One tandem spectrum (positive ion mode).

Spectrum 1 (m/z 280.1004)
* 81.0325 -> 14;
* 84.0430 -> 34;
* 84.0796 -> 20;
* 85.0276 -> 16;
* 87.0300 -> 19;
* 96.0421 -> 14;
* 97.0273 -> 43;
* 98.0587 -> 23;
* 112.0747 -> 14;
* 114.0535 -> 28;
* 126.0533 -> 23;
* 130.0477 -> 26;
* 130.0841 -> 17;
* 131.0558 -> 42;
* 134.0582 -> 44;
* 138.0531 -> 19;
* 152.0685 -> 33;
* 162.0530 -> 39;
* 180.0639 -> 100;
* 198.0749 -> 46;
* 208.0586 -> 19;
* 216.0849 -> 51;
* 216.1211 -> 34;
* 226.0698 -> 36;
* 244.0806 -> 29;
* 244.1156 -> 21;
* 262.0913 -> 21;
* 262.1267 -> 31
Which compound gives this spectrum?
C10H18NO8+; most likely C10H17NO8 as [M+H]+. No structure assigned. RT 16 s.

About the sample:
Organism or sample type: Mus musculus
Acquired on: maXis
Study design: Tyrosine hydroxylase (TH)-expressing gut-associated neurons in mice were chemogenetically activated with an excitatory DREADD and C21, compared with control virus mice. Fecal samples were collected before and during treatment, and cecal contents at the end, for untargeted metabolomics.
Material: feces
Genotype: TH-Cre
Treatment: activating DREADD virus with C21
Time: before C21
Keywords: mouse, enteric nervous system
Repository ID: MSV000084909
